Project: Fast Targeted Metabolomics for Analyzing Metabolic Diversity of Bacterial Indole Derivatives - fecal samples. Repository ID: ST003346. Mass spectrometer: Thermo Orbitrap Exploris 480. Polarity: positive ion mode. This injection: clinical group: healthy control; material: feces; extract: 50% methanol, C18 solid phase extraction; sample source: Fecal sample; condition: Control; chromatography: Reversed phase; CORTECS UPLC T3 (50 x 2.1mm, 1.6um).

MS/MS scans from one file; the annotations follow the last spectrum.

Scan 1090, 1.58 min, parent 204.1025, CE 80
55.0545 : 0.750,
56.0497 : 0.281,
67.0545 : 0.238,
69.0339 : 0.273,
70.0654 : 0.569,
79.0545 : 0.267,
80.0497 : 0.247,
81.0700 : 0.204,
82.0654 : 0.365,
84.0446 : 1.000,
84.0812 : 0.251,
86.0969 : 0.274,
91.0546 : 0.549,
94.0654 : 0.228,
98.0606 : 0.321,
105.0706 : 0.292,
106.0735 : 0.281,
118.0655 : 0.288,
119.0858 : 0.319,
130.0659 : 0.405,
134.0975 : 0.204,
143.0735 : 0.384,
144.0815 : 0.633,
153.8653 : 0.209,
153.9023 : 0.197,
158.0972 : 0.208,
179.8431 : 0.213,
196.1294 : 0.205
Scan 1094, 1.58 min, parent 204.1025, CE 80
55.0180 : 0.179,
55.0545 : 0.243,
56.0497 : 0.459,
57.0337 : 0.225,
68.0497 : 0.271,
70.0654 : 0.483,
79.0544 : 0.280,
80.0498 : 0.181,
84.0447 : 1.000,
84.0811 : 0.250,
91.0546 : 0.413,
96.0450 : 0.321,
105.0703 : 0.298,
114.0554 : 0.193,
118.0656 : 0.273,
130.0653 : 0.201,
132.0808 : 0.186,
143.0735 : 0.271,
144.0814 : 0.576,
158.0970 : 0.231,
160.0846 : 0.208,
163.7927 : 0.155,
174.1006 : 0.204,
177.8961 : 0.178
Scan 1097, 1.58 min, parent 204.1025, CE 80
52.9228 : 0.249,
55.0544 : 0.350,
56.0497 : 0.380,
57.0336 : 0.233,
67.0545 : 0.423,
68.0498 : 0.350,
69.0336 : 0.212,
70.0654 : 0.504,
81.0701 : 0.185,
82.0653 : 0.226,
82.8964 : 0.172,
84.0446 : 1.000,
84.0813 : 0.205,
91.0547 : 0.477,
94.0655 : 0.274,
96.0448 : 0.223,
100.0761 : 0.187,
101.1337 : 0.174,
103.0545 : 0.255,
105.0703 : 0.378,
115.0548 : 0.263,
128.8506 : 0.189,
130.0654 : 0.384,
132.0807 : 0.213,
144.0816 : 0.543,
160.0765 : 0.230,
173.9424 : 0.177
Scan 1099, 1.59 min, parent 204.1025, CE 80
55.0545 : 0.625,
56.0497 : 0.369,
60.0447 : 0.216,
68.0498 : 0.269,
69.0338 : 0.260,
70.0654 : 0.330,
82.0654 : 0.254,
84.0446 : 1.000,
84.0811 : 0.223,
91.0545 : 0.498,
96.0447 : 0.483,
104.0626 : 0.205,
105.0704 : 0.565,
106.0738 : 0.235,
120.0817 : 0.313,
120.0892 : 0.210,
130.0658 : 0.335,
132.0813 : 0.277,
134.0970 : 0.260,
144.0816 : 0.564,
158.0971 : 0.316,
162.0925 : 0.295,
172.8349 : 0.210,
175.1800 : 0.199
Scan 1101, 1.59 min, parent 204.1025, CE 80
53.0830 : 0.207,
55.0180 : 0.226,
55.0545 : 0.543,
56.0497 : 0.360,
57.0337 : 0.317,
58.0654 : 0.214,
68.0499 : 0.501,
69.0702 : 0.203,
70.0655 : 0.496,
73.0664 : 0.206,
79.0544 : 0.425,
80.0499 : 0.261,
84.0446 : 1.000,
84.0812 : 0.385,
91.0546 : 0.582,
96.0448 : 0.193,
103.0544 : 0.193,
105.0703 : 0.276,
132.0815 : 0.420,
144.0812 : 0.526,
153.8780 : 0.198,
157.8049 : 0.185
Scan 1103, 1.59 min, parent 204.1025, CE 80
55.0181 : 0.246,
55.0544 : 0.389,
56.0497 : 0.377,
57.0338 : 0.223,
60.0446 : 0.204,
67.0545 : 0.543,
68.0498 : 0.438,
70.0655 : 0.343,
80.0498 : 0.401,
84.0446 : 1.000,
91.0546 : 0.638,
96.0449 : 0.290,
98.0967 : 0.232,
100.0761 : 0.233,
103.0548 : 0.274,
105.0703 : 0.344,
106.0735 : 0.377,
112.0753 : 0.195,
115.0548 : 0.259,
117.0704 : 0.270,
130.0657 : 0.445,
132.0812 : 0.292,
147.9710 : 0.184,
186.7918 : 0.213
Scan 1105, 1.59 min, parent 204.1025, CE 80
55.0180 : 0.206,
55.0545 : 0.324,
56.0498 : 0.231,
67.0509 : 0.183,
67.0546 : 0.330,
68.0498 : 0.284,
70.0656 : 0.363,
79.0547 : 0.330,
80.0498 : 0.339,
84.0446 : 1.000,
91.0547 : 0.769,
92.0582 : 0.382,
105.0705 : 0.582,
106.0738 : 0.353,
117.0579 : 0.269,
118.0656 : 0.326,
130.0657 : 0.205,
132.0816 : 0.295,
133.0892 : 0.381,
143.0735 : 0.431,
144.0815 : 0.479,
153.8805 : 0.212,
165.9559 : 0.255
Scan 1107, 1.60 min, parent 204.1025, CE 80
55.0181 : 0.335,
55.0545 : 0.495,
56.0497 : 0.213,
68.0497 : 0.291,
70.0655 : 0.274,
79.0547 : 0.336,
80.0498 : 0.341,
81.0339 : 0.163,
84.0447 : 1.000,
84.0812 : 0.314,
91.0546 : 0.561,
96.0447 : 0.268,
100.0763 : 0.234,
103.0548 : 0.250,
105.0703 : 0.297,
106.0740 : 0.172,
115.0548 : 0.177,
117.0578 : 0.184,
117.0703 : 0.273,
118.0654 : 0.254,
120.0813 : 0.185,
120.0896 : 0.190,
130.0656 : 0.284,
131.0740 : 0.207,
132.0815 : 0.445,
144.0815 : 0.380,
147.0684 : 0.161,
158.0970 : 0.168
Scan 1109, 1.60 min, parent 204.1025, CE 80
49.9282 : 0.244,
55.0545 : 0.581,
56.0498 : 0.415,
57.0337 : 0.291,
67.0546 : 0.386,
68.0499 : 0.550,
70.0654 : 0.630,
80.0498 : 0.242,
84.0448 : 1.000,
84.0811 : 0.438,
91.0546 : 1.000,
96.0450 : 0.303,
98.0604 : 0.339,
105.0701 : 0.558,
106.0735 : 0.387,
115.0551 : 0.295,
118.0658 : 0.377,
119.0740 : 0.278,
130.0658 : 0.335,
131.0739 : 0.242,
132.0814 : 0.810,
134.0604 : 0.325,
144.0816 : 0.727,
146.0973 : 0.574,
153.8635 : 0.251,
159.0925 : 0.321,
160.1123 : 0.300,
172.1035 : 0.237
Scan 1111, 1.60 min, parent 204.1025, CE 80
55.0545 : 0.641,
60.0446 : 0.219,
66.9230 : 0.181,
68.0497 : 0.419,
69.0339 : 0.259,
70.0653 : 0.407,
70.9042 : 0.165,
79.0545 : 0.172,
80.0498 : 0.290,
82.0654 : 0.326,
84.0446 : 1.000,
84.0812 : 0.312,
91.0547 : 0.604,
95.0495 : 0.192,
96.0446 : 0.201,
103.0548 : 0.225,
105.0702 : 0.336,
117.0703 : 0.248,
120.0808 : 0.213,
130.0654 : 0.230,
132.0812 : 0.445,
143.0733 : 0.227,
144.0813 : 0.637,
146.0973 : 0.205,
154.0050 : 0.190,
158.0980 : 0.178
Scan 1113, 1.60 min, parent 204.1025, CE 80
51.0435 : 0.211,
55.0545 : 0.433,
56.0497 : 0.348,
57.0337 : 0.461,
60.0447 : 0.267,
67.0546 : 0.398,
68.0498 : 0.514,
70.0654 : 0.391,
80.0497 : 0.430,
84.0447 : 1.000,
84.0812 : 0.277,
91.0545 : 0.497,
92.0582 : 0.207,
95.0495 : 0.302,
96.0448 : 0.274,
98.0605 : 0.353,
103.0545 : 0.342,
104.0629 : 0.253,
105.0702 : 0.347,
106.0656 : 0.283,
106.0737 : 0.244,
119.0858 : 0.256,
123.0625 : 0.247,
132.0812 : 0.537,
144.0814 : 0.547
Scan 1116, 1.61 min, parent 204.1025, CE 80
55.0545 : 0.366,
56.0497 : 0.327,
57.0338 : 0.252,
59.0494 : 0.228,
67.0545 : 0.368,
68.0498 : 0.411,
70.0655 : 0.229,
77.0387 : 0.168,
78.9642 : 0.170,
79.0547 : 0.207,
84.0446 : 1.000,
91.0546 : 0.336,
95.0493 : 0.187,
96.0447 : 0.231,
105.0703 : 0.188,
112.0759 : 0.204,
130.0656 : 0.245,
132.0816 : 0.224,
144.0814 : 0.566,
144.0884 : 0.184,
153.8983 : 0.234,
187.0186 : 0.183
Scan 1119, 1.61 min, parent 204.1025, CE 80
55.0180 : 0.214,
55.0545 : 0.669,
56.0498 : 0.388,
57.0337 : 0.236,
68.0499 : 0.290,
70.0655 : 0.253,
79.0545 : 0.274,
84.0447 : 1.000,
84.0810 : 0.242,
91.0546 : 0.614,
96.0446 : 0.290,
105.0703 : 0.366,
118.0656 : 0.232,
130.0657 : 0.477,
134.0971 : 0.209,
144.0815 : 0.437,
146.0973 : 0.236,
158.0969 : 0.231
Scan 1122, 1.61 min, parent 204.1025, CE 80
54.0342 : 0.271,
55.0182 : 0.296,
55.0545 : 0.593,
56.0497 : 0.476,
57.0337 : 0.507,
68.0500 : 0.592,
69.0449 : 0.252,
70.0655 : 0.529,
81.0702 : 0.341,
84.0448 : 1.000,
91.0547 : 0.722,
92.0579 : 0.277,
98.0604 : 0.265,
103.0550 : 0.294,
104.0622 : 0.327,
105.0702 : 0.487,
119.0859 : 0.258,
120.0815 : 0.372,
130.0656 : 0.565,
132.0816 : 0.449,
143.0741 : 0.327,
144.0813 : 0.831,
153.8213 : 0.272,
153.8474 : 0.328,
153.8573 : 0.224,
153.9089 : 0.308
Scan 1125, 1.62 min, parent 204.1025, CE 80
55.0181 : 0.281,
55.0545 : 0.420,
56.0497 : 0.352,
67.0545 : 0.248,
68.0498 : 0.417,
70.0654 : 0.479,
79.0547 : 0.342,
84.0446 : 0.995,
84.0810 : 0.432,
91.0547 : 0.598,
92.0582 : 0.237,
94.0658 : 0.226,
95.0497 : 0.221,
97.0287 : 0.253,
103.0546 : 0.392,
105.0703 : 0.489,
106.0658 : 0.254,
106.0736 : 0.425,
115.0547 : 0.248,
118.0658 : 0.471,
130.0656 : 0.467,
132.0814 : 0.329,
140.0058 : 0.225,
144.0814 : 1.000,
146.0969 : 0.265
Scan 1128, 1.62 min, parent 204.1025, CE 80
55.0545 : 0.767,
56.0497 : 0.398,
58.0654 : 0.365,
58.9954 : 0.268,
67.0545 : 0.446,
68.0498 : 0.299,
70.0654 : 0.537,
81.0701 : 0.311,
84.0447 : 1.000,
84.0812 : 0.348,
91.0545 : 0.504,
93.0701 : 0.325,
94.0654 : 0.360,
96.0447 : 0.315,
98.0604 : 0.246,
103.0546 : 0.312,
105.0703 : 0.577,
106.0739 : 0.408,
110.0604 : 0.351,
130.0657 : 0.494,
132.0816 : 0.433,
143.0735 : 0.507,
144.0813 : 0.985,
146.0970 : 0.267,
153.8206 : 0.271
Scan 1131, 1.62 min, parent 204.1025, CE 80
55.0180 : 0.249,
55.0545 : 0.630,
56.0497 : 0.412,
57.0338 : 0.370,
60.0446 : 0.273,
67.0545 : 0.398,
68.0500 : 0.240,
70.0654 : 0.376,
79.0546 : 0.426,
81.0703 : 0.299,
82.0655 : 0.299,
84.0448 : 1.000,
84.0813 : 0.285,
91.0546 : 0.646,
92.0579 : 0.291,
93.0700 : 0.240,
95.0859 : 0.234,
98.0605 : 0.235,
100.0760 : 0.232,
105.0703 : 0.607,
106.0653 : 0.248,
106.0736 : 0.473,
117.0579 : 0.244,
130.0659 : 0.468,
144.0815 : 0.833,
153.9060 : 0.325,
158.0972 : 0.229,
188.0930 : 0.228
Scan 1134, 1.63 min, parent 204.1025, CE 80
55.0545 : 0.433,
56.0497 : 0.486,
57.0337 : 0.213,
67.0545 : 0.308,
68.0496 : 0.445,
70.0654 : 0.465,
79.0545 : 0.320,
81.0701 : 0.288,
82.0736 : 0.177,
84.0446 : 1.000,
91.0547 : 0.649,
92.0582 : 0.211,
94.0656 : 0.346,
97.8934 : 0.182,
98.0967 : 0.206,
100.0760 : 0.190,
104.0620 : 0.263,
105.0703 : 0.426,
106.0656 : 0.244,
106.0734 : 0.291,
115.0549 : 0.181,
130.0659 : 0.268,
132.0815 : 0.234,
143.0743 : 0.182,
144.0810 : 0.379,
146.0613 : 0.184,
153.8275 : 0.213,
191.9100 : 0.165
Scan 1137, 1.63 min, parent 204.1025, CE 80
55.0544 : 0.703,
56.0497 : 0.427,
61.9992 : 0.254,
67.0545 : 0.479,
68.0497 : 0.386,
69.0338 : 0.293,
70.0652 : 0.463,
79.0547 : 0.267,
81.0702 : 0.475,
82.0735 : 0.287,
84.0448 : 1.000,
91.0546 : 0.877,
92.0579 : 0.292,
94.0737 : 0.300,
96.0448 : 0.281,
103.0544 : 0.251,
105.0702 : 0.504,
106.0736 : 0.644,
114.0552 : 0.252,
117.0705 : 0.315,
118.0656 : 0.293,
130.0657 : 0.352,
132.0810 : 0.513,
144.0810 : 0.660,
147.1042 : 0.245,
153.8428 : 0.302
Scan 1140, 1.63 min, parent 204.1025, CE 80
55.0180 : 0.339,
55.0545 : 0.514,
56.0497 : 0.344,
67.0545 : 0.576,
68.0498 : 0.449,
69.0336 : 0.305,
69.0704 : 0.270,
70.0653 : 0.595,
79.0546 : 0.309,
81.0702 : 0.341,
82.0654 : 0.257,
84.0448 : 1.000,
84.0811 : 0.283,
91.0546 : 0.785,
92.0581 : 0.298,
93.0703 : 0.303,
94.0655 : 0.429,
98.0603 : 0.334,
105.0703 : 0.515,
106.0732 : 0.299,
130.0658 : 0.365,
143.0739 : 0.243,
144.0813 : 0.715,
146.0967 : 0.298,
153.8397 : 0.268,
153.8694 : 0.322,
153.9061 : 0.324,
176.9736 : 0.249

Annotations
1090 (204.1025): The ion is C12H14NO2+.
Assigned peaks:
- 55.0545 = C4H7+ (loss of C8H7NO2)
- 56.0497 = C3H6N+ (loss of C9H8O2)
- 67.0545 = C5H7+ (loss of C7H7NO2)
- 69.0339 = C4H5O+ (loss of C8H9NO)
- 70.0654 = C4H8N+ (loss of C8H6O2)
- 79.0545 = C6H7+ (loss of C6H7NO2)
- 80.0497 = C5H6N+ (loss of C7H8O2)
- 81.0700 = C6H9+ (loss of C6H5NO2)
- 82.0654 = C5H8N+ (loss of C7H6O2)
- 84.0446 = C4H6NO+ (loss of C8H8O)
- 84.0812 = C5H10N+ (loss of C7H4O2)
- 91.0546 = C7H7+ (loss of C5H7NO2)
- 94.0654 = C6H8N+ (loss of C6H6O2)
- 98.0606 = C5H8NO+ (loss of C7H6O)
- 105.0706 = C8H9+ (loss of C4H5NO2)
- 118.0655 = C8H8N+ (loss of C4H6O2)
- 119.0858 = C9H11+ (loss of C3H3NO2)
- 130.0659 = C9H8N+ (loss of C3H6O2)
- 134.0975 = C9H12N+ (loss of C3H2O2)
- 143.0735 = C10H9N+•
- 144.0815 = C10H10N+ (loss of C2H4O2)
- 158.0972 = C11H12N+ (loss of CH2O2)
1094 (204.1025): The ion is C12H14NO2+. (p = 0.98).
Assigned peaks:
- 55.0180 = C3H3O+ (loss of C9H11NO)
- 55.0545 = C4H7+ (loss of C8H7NO2)
- 56.0497 = C3H6N+ (loss of C9H8O2)
- 57.0337 = C3H5O+ (loss of C9H9NO)
- 68.0497 = C4H6N+ (loss of C8H8O2)
- 70.0654 = C4H8N+ (loss of C8H6O2)
- 79.0544 = C6H7+ (loss of C6H7NO2)
- 80.0498 = C5H6N+ (loss of C7H8O2)
- 84.0447 = C4H6NO+ (loss of C8H8O)
- 84.0811 = C5H10N+ (loss of C7H4O2)
- 91.0546 = C7H7+ (loss of C5H7NO2)
- 96.0450 = C5H6NO+ (loss of C7H8O)
- 105.0703 = C8H9+ (loss of C4H5NO2)
- 114.0554 = C5H8NO2+ (loss of C7H6)
- 118.0656 = C8H8N+ (loss of C4H6O2)
- 130.0653 = C9H8N+ (loss of C3H6O2)
- 132.0808 = C9H10N+ (loss of C3H4O2)
- 143.0735 = C10H9N+•
- 144.0814 = C10H10N+ (loss of C2H4O2)
- 158.0970 = C11H12N+ (loss of CH2O2)
1097 (204.1025): The ion is C12H14NO2+. (p = 0.92).
Assigned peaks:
- 55.0544 = C4H7+ (loss of C8H7NO2)
- 56.0497 = C3H6N+ (loss of C9H8O2)
- 57.0336 = C3H5O+ (loss of C9H9NO)
- 67.0545 = C5H7+ (loss of C7H7NO2)
- 68.0498 = C4H6N+ (loss of C8H8O2)
- 69.0336 = C4H5O+ (loss of C8H9NO)
- 70.0654 = C4H8N+ (loss of C8H6O2)
- 81.0701 = C6H9+ (loss of C6H5NO2)
- 82.0653 = C5H8N+ (loss of C7H6O2)
- 84.0446 = C4H6NO+ (loss of C8H8O)
- 84.0813 = C5H10N+ (loss of C7H4O2)
- 91.0547 = C7H7+ (loss of C5H7NO2)
- 94.0655 = C6H8N+ (loss of C6H6O2)
- 96.0448 = C5H6NO+ (loss of C7H8O)
- 100.0761 = C5H10NO+ (loss of C7H4O)
- 103.0545 = C8H7+ (loss of C4H7NO2)
- 105.0703 = C8H9+ (loss of C4H5NO2)
- 115.0548 = C9H7+ (loss of C3H7NO2)
- 130.0654 = C9H8N+ (loss of C3H6O2)
- 132.0807 = C9H10N+ (loss of C3H4O2)
- 144.0816 = C10H10N+ (loss of C2H4O2)
- 160.0765 = C10H10NO+ (loss of C2H4O)
1099 (204.1025): The ion is C12H14NO2+. (p = 0.99).
Assigned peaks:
- 55.0545 = C4H7+ (loss of C8H7NO2)
- 56.0497 = C3H6N+ (loss of C9H8O2)
- 60.0447 = C2H6NO+ (loss of C10H8O)
- 68.0498 = C4H6N+ (loss of C8H8O2)
- 69.0338 = C4H5O+ (loss of C8H9NO)
- 70.0654 = C4H8N+ (loss of C8H6O2)
- 82.0654 = C5H8N+ (loss of C7H6O2)
- 84.0446 = C4H6NO+ (loss of C8H8O)
- 84.0811 = C5H10N+ (loss of C7H4O2)
- 91.0545 = C7H7+ (loss of C5H7NO2)
- 96.0447 = C5H6NO+ (loss of C7H8O)
- 104.0626 = C8H8+•
- 105.0704 = C8H9+ (loss of C4H5NO2)
- 120.0817 = C8H10N+ (loss of C4H4O2)
- 130.0658 = C9H8N+ (loss of C3H6O2)
- 132.0813 = C9H10N+ (loss of C3H4O2)
- 134.0970 = C9H12N+ (loss of C3H2O2)
- 144.0816 = C10H10N+ (loss of C2H4O2)
- 158.0971 = C11H12N+ (loss of CH2O2)
- 162.0925 = C10H12NO+ (loss of C2H2O)
1101 (204.1025): The ion is C12H14NO2+. (p = 0.97).
Assigned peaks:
- 55.0180 = C3H3O+ (loss of C9H11NO)
- 55.0545 = C4H7+ (loss of C8H7NO2)
- 56.0497 = C3H6N+ (loss of C9H8O2)
- 57.0337 = C3H5O+ (loss of C9H9NO)
- 58.0654 = C3H8N+ (loss of C9H6O2)
- 68.0499 = C4H6N+ (loss of C8H8O2)
- 69.0702 = C5H9+ (loss of C7H5NO2)
- 70.0655 = C4H8N+ (loss of C8H6O2)
- 79.0544 = C6H7+ (loss of C6H7NO2)
- 80.0499 = C5H6N+ (loss of C7H8O2)
- 84.0446 = C4H6NO+ (loss of C8H8O)
- 84.0812 = C5H10N+ (loss of C7H4O2)
- 91.0546 = C7H7+ (loss of C5H7NO2)
- 96.0448 = C5H6NO+ (loss of C7H8O)
- 103.0544 = C8H7+ (loss of C4H7NO2)
- 105.0703 = C8H9+ (loss of C4H5NO2)
- 132.0815 = C9H10N+ (loss of C3H4O2)
- 144.0812 = C10H10N+ (loss of C2H4O2)
1103 (204.1025): The ion is C12H14NO2+.
Assigned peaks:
- 55.0181 = C3H3O+ (loss of C9H11NO)
- 55.0544 = C4H7+ (loss of C8H7NO2)
- 56.0497 = C3H6N+ (loss of C9H8O2)
- 57.0338 = C3H5O+ (loss of C9H9NO)
- 60.0446 = C2H6NO+ (loss of C10H8O)
- 67.0545 = C5H7+ (loss of C7H7NO2)
- 68.0498 = C4H6N+ (loss of C8H8O2)
- 70.0655 = C4H8N+ (loss of C8H6O2)
- 80.0498 = C5H6N+ (loss of C7H8O2)
- 84.0446 = C4H6NO+ (loss of C8H8O)
- 91.0546 = C7H7+ (loss of C5H7NO2)
- 96.0449 = C5H6NO+ (loss of C7H8O)
- 100.0761 = C5H10NO+ (loss of C7H4O)
- 103.0548 = C8H7+ (loss of C4H7NO2)
- 105.0703 = C8H9+ (loss of C4H5NO2)
- 112.0753 = C6H10NO+ (loss of C6H4O)
- 115.0548 = C9H7+ (loss of C3H7NO2)
- 117.0704 = C9H9+ (loss of C3H5NO2)
- 130.0657 = C9H8N+ (loss of C3H6O2)
- 132.0812 = C9H10N+ (loss of C3H4O2)
1105 (204.1025): The ion is C12H14NO2+. (p = 0.97).
Assigned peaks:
- 55.0180 = C3H3O+ (loss of C9H11NO)
- 55.0545 = C4H7+ (loss of C8H7NO2)
- 56.0498 = C3H6N+ (loss of C9H8O2)
- 67.0546 = C5H7+ (loss of C7H7NO2)
- 68.0498 = C4H6N+ (loss of C8H8O2)
- 70.0656 = C4H8N+ (loss of C8H6O2)
- 79.0547 = C6H7+ (loss of C6H7NO2)
- 80.0498 = C5H6N+ (loss of C7H8O2)
- 84.0446 = C4H6NO+ (loss of C8H8O)
- 91.0547 = C7H7+ (loss of C5H7NO2)
- 105.0705 = C8H9+ (loss of C4H5NO2)
- 117.0579 = C8H7N+•
- 118.0656 = C8H8N+ (loss of C4H6O2)
- 130.0657 = C9H8N+ (loss of C3H6O2)
- 132.0816 = C9H10N+ (loss of C3H4O2)
- 133.0892 = C9H11N+•
- 143.0735 = C10H9N+•
- 144.0815 = C10H10N+ (loss of C2H4O2)
1107 (204.1025): The ion is C12H14NO2+.
Assigned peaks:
- 55.0181 = C3H3O+ (loss of C9H11NO)
- 55.0545 = C4H7+ (loss of C8H7NO2)
- 56.0497 = C3H6N+ (loss of C9H8O2)
- 68.0497 = C4H6N+ (loss of C8H8O2)
- 70.0655 = C4H8N+ (loss of C8H6O2)
- 79.0547 = C6H7+ (loss of C6H7NO2)
- 80.0498 = C5H6N+ (loss of C7H8O2)
- 81.0339 = C5H5O+ (loss of C7H9NO)
- 84.0447 = C4H6NO+ (loss of C8H8O)
- 84.0812 = C5H10N+ (loss of C7H4O2)
- 91.0546 = C7H7+ (loss of C5H7NO2)
- 96.0447 = C5H6NO+ (loss of C7H8O)
- 100.0763 = C5H10NO+ (loss of C7H4O)
- 103.0548 = C8H7+ (loss of C4H7NO2)
- 105.0703 = C8H9+ (loss of C4H5NO2)
- 115.0548 = C9H7+ (loss of C3H7NO2)
- 117.0578 = C8H7N+•
- 117.0703 = C9H9+ (loss of C3H5NO2)
- 118.0654 = C8H8N+ (loss of C4H6O2)
- 120.0813 = C8H10N+ (loss of C4H4O2)
- 130.0656 = C9H8N+ (loss of C3H6O2)
- 131.0740 = C9H9N+•
- 132.0815 = C9H10N+ (loss of C3H4O2)
- 144.0815 = C10H10N+ (loss of C2H4O2)
- 147.0684 = C9H9NO+•
- 158.0970 = C11H12N+ (loss of CH2O2)
1109 (204.1025): The ion is C12H14NO2+. (p = 0.99).
Assigned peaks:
- 55.0545 = C4H7+ (loss of C8H7NO2)
- 56.0498 = C3H6N+ (loss of C9H8O2)
- 57.0337 = C3H5O+ (loss of C9H9NO)
- 67.0546 = C5H7+ (loss of C7H7NO2)
- 68.0499 = C4H6N+ (loss of C8H8O2)
- 70.0654 = C4H8N+ (loss of C8H6O2)
- 80.0498 = C5H6N+ (loss of C7H8O2)
- 84.0448 = C4H6NO+ (loss of C8H8O)
- 84.0811 = C5H10N+ (loss of C7H4O2)
- 91.0546 = C7H7+ (loss of C5H7NO2)
- 96.0450 = C5H6NO+ (loss of C7H8O)
- 98.0604 = C5H8NO+ (loss of C7H6O)
- 105.0701 = C8H9+ (loss of C4H5NO2)
- 115.0551 = C9H7+ (loss of C3H7NO2)
- 118.0658 = C8H8N+ (loss of C4H6O2)
- 119.0740 = C8H9N+•
- 130.0658 = C9H8N+ (loss of C3H6O2)
- 131.0739 = C9H9N+•
- 132.0814 = C9H10N+ (loss of C3H4O2)
- 134.0604 = C8H8NO+ (loss of C4H6O)
- 144.0816 = C10H10N+ (loss of C2H4O2)
- 146.0973 = C10H12N+ (loss of C2H2O2)
- 160.1123 = C11H14N+ (loss of CO2)
1111 (204.1025): The ion is C12H14NO2+.
Assigned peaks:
- 55.0545 = C4H7+ (loss of C8H7NO2)
- 60.0446 = C2H6NO+ (loss of C10H8O)
- 68.0497 = C4H6N+ (loss of C8H8O2)
- 69.0339 = C4H5O+ (loss of C8H9NO)
- 70.0653 = C4H8N+ (loss of C8H6O2)
- 79.0545 = C6H7+ (loss of C6H7NO2)
- 80.0498 = C5H6N+ (loss of C7H8O2)
- 82.0654 = C5H8N+ (loss of C7H6O2)
- 84.0446 = C4H6NO+ (loss of C8H8O)
- 84.0812 = C5H10N+ (loss of C7H4O2)
- 91.0547 = C7H7+ (loss of C5H7NO2)
- 95.0495 = C6H7O+ (loss of C6H7NO)
- 96.0446 = C5H6NO+ (loss of C7H8O)
- 103.0548 = C8H7+ (loss of C4H7NO2)
- 105.0702 = C8H9+ (loss of C4H5NO2)
- 117.0703 = C9H9+ (loss of C3H5NO2)
- 120.0808 = C8H10N+ (loss of C4H4O2)
- 130.0654 = C9H8N+ (loss of C3H6O2)
- 132.0812 = C9H10N+ (loss of C3H4O2)
- 143.0733 = C10H9N+•
- 144.0813 = C10H10N+ (loss of C2H4O2)
- 146.0973 = C10H12N+ (loss of C2H2O2)
- 158.0980 = C11H12N+ (loss of CH2O2)
1113 (204.1025): The ion is C12H14NO2+.
Assigned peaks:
- 55.0545 = C4H7+ (loss of C8H7NO2)
- 56.0497 = C3H6N+ (loss of C9H8O2)
- 57.0337 = C3H5O+ (loss of C9H9NO)
- 60.0447 = C2H6NO+ (loss of C10H8O)
- 67.0546 = C5H7+ (loss of C7H7NO2)
- 68.0498 = C4H6N+ (loss of C8H8O2)
- 70.0654 = C4H8N+ (loss of C8H6O2)
- 80.0497 = C5H6N+ (loss of C7H8O2)
- 84.0447 = C4H6NO+ (loss of C8H8O)
- 84.0812 = C5H10N+ (loss of C7H4O2)
- 91.0545 = C7H7+ (loss of C5H7NO2)
- 95.0495 = C6H7O+ (loss of C6H7NO)
- 96.0448 = C5H6NO+ (loss of C7H8O)
- 98.0605 = C5H8NO+ (loss of C7H6O)
- 103.0545 = C8H7+ (loss of C4H7NO2)
- 104.0629 = C8H8+•
- 105.0702 = C8H9+ (loss of C4H5NO2)
- 106.0656 = C7H8N+ (loss of C5H6O2)
- 119.0858 = C9H11+ (loss of C3H3NO2)
- 132.0812 = C9H10N+ (loss of C3H4O2)
- 144.0814 = C10H10N+ (loss of C2H4O2)
1116 (204.1025): The ion is C12H14NO2+.
Assigned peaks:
- 55.0545 = C4H7+ (loss of C8H7NO2)
- 56.0497 = C3H6N+ (loss of C9H8O2)
- 57.0338 = C3H5O+ (loss of C9H9NO)
- 59.0494 = C3H7O+ (loss of C9H7NO)
- 67.0545 = C5H7+ (loss of C7H7NO2)
- 68.0498 = C4H6N+ (loss of C8H8O2)
- 70.0655 = C4H8N+ (loss of C8H6O2)
- 77.0387 = C6H5+ (loss of C6H9NO2)
- 79.0547 = C6H7+ (loss of C6H7NO2)
- 84.0446 = C4H6NO+ (loss of C8H8O)
- 91.0546 = C7H7+ (loss of C5H7NO2)
- 95.0493 = C6H7O+ (loss of C6H7NO)
- 96.0447 = C5H6NO+ (loss of C7H8O)
- 105.0703 = C8H9+ (loss of C4H5NO2)
- 112.0759 = C6H10NO+ (loss of C6H4O)
- 130.0656 = C9H8N+ (loss of C3H6O2)
- 132.0816 = C9H10N+ (loss of C3H4O2)
- 144.0814 = C10H10N+ (loss of C2H4O2)
1119 (204.1025): The ion is C12H14NO2+. (p = 0.99).
Assigned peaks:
- 55.0180 = C3H3O+ (loss of C9H11NO)
- 55.0545 = C4H7+ (loss of C8H7NO2)
- 56.0498 = C3H6N+ (loss of C9H8O2)
- 57.0337 = C3H5O+ (loss of C9H9NO)
- 68.0499 = C4H6N+ (loss of C8H8O2)
- 70.0655 = C4H8N+ (loss of C8H6O2)
- 79.0545 = C6H7+ (loss of C6H7NO2)
- 84.0447 = C4H6NO+ (loss of C8H8O)
- 84.0810 = C5H10N+ (loss of C7H4O2)
- 91.0546 = C7H7+ (loss of C5H7NO2)
- 96.0446 = C5H6NO+ (loss of C7H8O)
- 105.0703 = C8H9+ (loss of C4H5NO2)
- 118.0656 = C8H8N+ (loss of C4H6O2)
- 130.0657 = C9H8N+ (loss of C3H6O2)
- 134.0971 = C9H12N+ (loss of C3H2O2)
- 144.0815 = C10H10N+ (loss of C2H4O2)
- 146.0973 = C10H12N+ (loss of C2H2O2)
- 158.0969 = C11H12N+ (loss of CH2O2)
1122 (204.1025): The ion is C12H14NO2+.
Assigned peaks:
- 54.0342 = C3H4N+ (loss of C9H10O2)
- 55.0182 = C3H3O+ (loss of C9H11NO)
- 55.0545 = C4H7+ (loss of C8H7NO2)
- 56.0497 = C3H6N+ (loss of C9H8O2)
- 57.0337 = C3H5O+ (loss of C9H9NO)
- 68.0500 = C4H6N+ (loss of C8H8O2)
- 70.0655 = C4H8N+ (loss of C8H6O2)
- 81.0702 = C6H9+ (loss of C6H5NO2)
- 84.0448 = C4H6NO+ (loss of C8H8O)
- 91.0547 = C7H7+ (loss of C5H7NO2)
- 98.0604 = C5H8NO+ (loss of C7H6O)
- 103.0550 = C8H7+ (loss of C4H7NO2)
- 104.0622 = C8H8+•
- 105.0702 = C8H9+ (loss of C4H5NO2)
- 119.0859 = C9H11+ (loss of C3H3NO2)
- 120.0815 = C8H10N+ (loss of C4H4O2)
- 130.0656 = C9H8N+ (loss of C3H6O2)
- 132.0816 = C9H10N+ (loss of C3H4O2)
- 143.0741 = C10H9N+•
- 144.0813 = C10H10N+ (loss of C2H4O2)
1125 (204.1025): The ion is C12H14NO2+. (p = 0.99).
Assigned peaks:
- 55.0181 = C3H3O+ (loss of C9H11NO)
- 55.0545 = C4H7+ (loss of C8H7NO2)
- 56.0497 = C3H6N+ (loss of C9H8O2)
- 67.0545 = C5H7+ (loss of C7H7NO2)
- 68.0498 = C4H6N+ (loss of C8H8O2)
- 70.0654 = C4H8N+ (loss of C8H6O2)
- 79.0547 = C6H7+ (loss of C6H7NO2)
- 84.0446 = C4H6NO+ (loss of C8H8O)
- 84.0810 = C5H10N+ (loss of C7H4O2)
- 91.0547 = C7H7+ (loss of C5H7NO2)
- 94.0658 = C6H8N+ (loss of C6H6O2)
- 95.0497 = C6H7O+ (loss of C6H7NO)
- 97.0287 = C5H5O2+ (loss of C7H9N)
- 103.0546 = C8H7+ (loss of C4H7NO2)
- 105.0703 = C8H9+ (loss of C4H5NO2)
- 106.0658 = C7H8N+ (loss of C5H6O2)
- 115.0547 = C9H7+ (loss of C3H7NO2)
- 118.0658 = C8H8N+ (loss of C4H6O2)
- 130.0656 = C9H8N+ (loss of C3H6O2)
- 132.0814 = C9H10N+ (loss of C3H4O2)
- 144.0814 = C10H10N+ (loss of C2H4O2)
- 146.0969 = C10H12N+ (loss of C2H2O2)
1128 (204.1025): The ion is C12H14NO2+.
Assigned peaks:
- 55.0545 = C4H7+ (loss of C8H7NO2)
- 56.0497 = C3H6N+ (loss of C9H8O2)
- 58.0654 = C3H8N+ (loss of C9H6O2)
- 67.0545 = C5H7+ (loss of C7H7NO2)
- 68.0498 = C4H6N+ (loss of C8H8O2)
- 70.0654 = C4H8N+ (loss of C8H6O2)
- 81.0701 = C6H9+ (loss of C6H5NO2)
- 84.0447 = C4H6NO+ (loss of C8H8O)
- 84.0812 = C5H10N+ (loss of C7H4O2)
- 91.0545 = C7H7+ (loss of C5H7NO2)
- 93.0701 = C7H9+ (loss of C5H5NO2)
- 94.0654 = C6H8N+ (loss of C6H6O2)
- 96.0447 = C5H6NO+ (loss of C7H8O)
- 98.0604 = C5H8NO+ (loss of C7H6O)
- 103.0546 = C8H7+ (loss of C4H7NO2)
- 105.0703 = C8H9+ (loss of C4H5NO2)
- 110.0604 = C6H8NO+ (loss of C6H6O)
- 130.0657 = C9H8N+ (loss of C3H6O2)
- 132.0816 = C9H10N+ (loss of C3H4O2)
- 143.0735 = C10H9N+•
- 144.0813 = C10H10N+ (loss of C2H4O2)
- 146.0970 = C10H12N+ (loss of C2H2O2)
1131 (204.1025): The ion is C12H14NO2+. (p = 0.99).
Assigned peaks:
- 55.0180 = C3H3O+ (loss of C9H11NO)
- 55.0545 = C4H7+ (loss of C8H7NO2)
- 56.0497 = C3H6N+ (loss of C9H8O2)
- 57.0338 = C3H5O+ (loss of C9H9NO)
- 60.0446 = C2H6NO+ (loss of C10H8O)
- 67.0545 = C5H7+ (loss of C7H7NO2)
- 68.0500 = C4H6N+ (loss of C8H8O2)
- 70.0654 = C4H8N+ (loss of C8H6O2)
- 79.0546 = C6H7+ (loss of C6H7NO2)
- 81.0703 = C6H9+ (loss of C6H5NO2)
- 82.0655 = C5H8N+ (loss of C7H6O2)
- 84.0448 = C4H6NO+ (loss of C8H8O)
- 84.0813 = C5H10N+ (loss of C7H4O2)
- 91.0546 = C7H7+ (loss of C5H7NO2)
- 93.0700 = C7H9+ (loss of C5H5NO2)
- 95.0859 = C7H11+ (loss of C5H3NO2)
- 98.0605 = C5H8NO+ (loss of C7H6O)
- 100.0760 = C5H10NO+ (loss of C7H4O)
- 105.0703 = C8H9+ (loss of C4H5NO2)
- 106.0653 = C7H8N+ (loss of C5H6O2)
- 117.0579 = C8H7N+•
- 130.0659 = C9H8N+ (loss of C3H6O2)
- 144.0815 = C10H10N+ (loss of C2H4O2)
- 158.0972 = C11H12N+ (loss of CH2O2)
1134 (204.1025): The ion is C12H14NO2+. (p = 1.00).
Candidates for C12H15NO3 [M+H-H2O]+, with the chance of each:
- hydrocotarnine, COc1c2c(cc3c1OCO3)CCN(C)C2, p=15%
- none of these, p=85%
Assigned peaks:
- 55.0545 = C4H7+ (loss of C8H7NO2)
- 56.0497 = C3H6N+ (loss of C9H8O2)
- 57.0337 = C3H5O+ (loss of C9H9NO)
- 67.0545 = C5H7+ (loss of C7H7NO2)
- 68.0496 = C4H6N+ (loss of C8H8O2)
- 70.0654 = C4H8N+ (loss of C8H6O2)
- 79.0545 = C6H7+ (loss of C6H7NO2)
- 81.0701 = C6H9+ (loss of C6H5NO2)
- 84.0446 = C4H6NO+ (loss of C8H8O)
- 91.0547 = C7H7+ (loss of C5H7NO2)
- 94.0656 = C6H8N+ (loss of C6H6O2)
- 100.0760 = C5H10NO+ (loss of C7H4O)
- 104.0620 = C8H8+•
- 105.0703 = C8H9+ (loss of C4H5NO2)
- 106.0656 = C7H8N+ (loss of C5H6O2)
- 115.0549 = C9H7+ (loss of C3H7NO2)
- 130.0659 = C9H8N+ (loss of C3H6O2)
- 132.0815 = C9H10N+ (loss of C3H4O2)
- 143.0743 = C10H9N+•
- 144.0810 = C10H10N+ (loss of C2H4O2)
- 146.0613 = C9H8NO+ (loss of C3H6O)
1137 (204.1025): The ion is C12H14NO2+. (p = 0.97).
Assigned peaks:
- 55.0544 = C4H7+ (loss of C8H7NO2)
- 56.0497 = C3H6N+ (loss of C9H8O2)
- 67.0545 = C5H7+ (loss of C7H7NO2)
- 68.0497 = C4H6N+ (loss of C8H8O2)
- 69.0338 = C4H5O+ (loss of C8H9NO)
- 70.0652 = C4H8N+ (loss of C8H6O2)
- 79.0547 = C6H7+ (loss of C6H7NO2)
- 81.0702 = C6H9+ (loss of C6H5NO2)
- 84.0448 = C4H6NO+ (loss of C8H8O)
- 91.0546 = C7H7+ (loss of C5H7NO2)
- 96.0448 = C5H6NO+ (loss of C7H8O)
- 103.0544 = C8H7+ (loss of C4H7NO2)
- 105.0702 = C8H9+ (loss of C4H5NO2)
- 114.0552 = C5H8NO2+ (loss of C7H6)
- 117.0705 = C9H9+ (loss of C3H5NO2)
- 118.0656 = C8H8N+ (loss of C4H6O2)
- 130.0657 = C9H8N+ (loss of C3H6O2)
- 132.0810 = C9H10N+ (loss of C3H4O2)
- 144.0810 = C10H10N+ (loss of C2H4O2)
- 147.1042 = C10H13N+•
1140 (204.1025): The ion is C12H14NO2+.
Assigned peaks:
- 55.0180 = C3H3O+ (loss of C9H11NO)
- 55.0545 = C4H7+ (loss of C8H7NO2)
- 56.0497 = C3H6N+ (loss of C9H8O2)
- 67.0545 = C5H7+ (loss of C7H7NO2)
- 68.0498 = C4H6N+ (loss of C8H8O2)
- 69.0336 = C4H5O+ (loss of C8H9NO)
- 69.0704 = C5H9+ (loss of C7H5NO2)
- 70.0653 = C4H8N+ (loss of C8H6O2)
- 79.0546 = C6H7+ (loss of C6H7NO2)
- 81.0702 = C6H9+ (loss of C6H5NO2)
- 82.0654 = C5H8N+ (loss of C7H6O2)
- 84.0448 = C4H6NO+ (loss of C8H8O)
- 84.0811 = C5H10N+ (loss of C7H4O2)
- 91.0546 = C7H7+ (loss of C5H7NO2)
- 93.0703 = C7H9+ (loss of C5H5NO2)
- 94.0655 = C6H8N+ (loss of C6H6O2)
- 98.0603 = C5H8NO+ (loss of C7H6O)
- 105.0703 = C8H9+ (loss of C4H5NO2)
- 130.0658 = C9H8N+ (loss of C3H6O2)
- 143.0739 = C10H9N+•
- 144.0813 = C10H10N+ (loss of C2H4O2)
- 146.0967 = C10H12N+ (loss of C2H2O2)
